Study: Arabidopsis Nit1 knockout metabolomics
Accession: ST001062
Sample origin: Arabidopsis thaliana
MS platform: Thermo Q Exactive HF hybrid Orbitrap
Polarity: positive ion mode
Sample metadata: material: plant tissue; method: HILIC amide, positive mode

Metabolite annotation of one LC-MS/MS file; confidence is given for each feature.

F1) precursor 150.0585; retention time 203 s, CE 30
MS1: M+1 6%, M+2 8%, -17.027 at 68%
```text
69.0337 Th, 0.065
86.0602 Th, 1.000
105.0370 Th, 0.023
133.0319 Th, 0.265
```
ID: Ion C5H12NO2S+, likely [M+H]+ of C5H11NO2S; structure open. Confidence 0.96.
Assigned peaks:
- 133.0319 = C5H9O2S+ loss of NH3
- 86.0602 = C4H8NO+ loss of CH4OS
- 69.0337 = C4H5O+ loss of CH7NOS
Candidates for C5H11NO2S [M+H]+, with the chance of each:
- 0.11 4-methylsulfinylbutanamide, CS(=O)CCCC(N)=O
- 0.89 none of these

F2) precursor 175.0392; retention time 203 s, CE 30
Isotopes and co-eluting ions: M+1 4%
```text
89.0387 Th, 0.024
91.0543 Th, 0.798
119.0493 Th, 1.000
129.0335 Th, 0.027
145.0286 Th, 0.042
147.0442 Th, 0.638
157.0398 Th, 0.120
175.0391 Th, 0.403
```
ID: Ion formula C10H7O3+; adduct and structure open. May be an in-source fragment. Confidence 1.00.
Assigned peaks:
- 175.0391 = precursor
- 147.0442 = C9H7O2+ loss of CO
- 145.0286 = C9H5O2+ loss of CH2O
- 119.0493 = C8H7O+ loss of C2O2
- 91.0543 = C7H7+ loss of C3O3

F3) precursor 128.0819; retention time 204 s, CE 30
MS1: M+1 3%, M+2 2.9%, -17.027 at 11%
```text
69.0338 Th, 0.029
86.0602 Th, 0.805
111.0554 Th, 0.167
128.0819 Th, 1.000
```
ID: Ion formula C5H10N3O+; adduct and structure open. Confidence 1.00.
Assigned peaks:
- 128.0819 = precursor
- 111.0554 = C5H7N2O+ loss of NH3
- 86.0602 = C4H8NO+ loss of CH2N2

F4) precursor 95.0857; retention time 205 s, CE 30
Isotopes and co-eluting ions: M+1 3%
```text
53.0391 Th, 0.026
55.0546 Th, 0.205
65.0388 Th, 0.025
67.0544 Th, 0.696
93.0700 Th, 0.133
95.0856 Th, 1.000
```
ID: Ion formula C7H11+; adduct and structure open. Confidence 1.00.
Assigned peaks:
- 95.0856 = precursor
- 67.0544 = C5H7+ loss of C2H4
- 55.0546 = C4H7+ loss of C3H4

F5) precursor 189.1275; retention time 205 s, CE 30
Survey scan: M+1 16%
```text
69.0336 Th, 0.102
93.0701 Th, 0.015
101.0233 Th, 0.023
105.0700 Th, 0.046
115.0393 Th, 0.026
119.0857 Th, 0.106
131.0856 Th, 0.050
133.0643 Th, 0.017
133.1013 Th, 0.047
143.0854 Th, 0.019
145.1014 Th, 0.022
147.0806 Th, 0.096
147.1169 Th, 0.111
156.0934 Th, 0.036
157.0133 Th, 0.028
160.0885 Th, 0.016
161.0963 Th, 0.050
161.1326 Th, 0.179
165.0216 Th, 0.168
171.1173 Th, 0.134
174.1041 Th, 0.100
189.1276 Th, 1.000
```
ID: Ion formula C13H17O+; adduct and structure open. May be an in-source fragment. Confidence 0.99.
Assigned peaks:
- 189.1276 = precursor
- 174.1041 = C12H14O+•
- 171.1173 = C13H15+ loss of H2O
- 161.1326 = C12H17+ loss of CO
- 161.0963 = C11H13O+ loss of C2H4
- 156.0934 = C12H12+•
- 147.1169 = C11H15+ loss of C2H2O
- 147.0806 = C10H11O+ loss of C3H6
- 145.1014 = C11H13+ loss of C2H4O
- 143.0854 = C11H11+ loss of C2H6O
- 133.1013 = C10H13+ loss of C3H4O
- 133.0643 = C9H9O+ loss of C4H8
- 131.0856 = C10H11+ loss of C3H6O
- 119.0857 = C9H11+ loss of C4H6O
- 105.0700 = C8H9+ loss of C5H8O
- 93.0701 = C7H9+ loss of C6H8O
- 69.0336 = C4H5O+

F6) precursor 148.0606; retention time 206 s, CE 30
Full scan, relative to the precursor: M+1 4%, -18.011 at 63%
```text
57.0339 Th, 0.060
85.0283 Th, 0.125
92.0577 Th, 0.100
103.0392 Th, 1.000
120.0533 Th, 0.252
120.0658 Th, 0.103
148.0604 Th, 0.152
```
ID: Ion formula C5H10NO4+; adduct and structure open. Confidence 0.96.
Assigned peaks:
- 148.0604 = precursor
- 120.0658 = C4H10NO3+ loss of CO
- 103.0392 = C4H7O3+ loss of CH3NO
- 85.0283 = C4H5O2+ loss of CH5NO2
- 57.0339 = C3H5O+ loss of C2H5NO3
Candidates, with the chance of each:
- 0.12 (5-oxooxolan-2-yl) formate, O=COC1CCC(=O)O1 as [M+NH4]+
- 0.07 2,3-dihydroxyoxolane-2-carboxamide, NC(=O)C1(O)OCCC1O as [M+H]+
- 0.81 none of these

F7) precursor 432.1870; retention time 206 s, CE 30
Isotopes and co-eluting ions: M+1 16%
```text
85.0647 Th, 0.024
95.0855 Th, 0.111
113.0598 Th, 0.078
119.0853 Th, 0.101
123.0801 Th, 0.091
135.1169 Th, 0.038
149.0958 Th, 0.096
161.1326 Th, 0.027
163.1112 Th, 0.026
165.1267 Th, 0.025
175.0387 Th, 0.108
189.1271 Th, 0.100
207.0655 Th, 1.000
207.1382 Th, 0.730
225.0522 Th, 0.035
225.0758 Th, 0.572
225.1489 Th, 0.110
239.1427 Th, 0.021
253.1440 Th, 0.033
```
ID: Ion C19H30NO10+, likely [M+NH4]+ of C19H26O10; structure open. Confidence 0.98.
Assigned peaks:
- 225.1489 = C13H21O3+
- 225.0758 = C11H13O5+
- 207.1382 = C13H19O2+
- 207.0655 = C11H11O4+
- 189.1271 = C13H17O+
- 175.0387 = C10H7O3+
- 149.0958 = C10H13O+
- 123.0801 = C8H11O+
- 119.0853 = C9H11+
- 113.0598 = C6H9O2+
- 95.0855 = C7H11+
Candidates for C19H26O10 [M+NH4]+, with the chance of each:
- 0.14 CCOC1OC(COC(=O)C=Cc2cc(OC)c(O)c(OC)c2)C(O)C(O)C1O (in silico)
- 0.05 CCOC1OC(CO)C(O)C(O)C1OC(=O)C=Cc1cc(OC)c(O)c(OC)c1
- 0.81 none of these

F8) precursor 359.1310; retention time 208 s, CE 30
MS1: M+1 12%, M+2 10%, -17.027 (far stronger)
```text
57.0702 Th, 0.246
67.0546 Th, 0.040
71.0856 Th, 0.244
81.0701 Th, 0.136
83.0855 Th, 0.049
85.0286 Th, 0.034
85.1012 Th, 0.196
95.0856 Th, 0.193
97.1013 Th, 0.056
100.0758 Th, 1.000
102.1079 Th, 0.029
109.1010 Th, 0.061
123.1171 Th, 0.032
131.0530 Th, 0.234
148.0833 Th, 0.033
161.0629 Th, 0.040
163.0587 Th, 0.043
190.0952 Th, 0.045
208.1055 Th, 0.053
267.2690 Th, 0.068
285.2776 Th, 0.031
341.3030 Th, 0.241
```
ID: Ion formula C12H27N2O6S2+; adduct and structure open. This ion alone may not settle the call. Confidence 0.96.
Assigned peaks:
- 163.0587 = C10H11S+
- 131.0530 = C6H11OS+
- 109.1010 = C8H13+
- 100.0758 = C5H10NO+
- 97.1013 = C7H13+
- 95.0856 = C7H11+
- 85.1012 = C6H13+
- 83.0855 = C6H11+
- 81.0701 = C6H9+
- 71.0856 = C5H11+
- 57.0702 = C4H9+
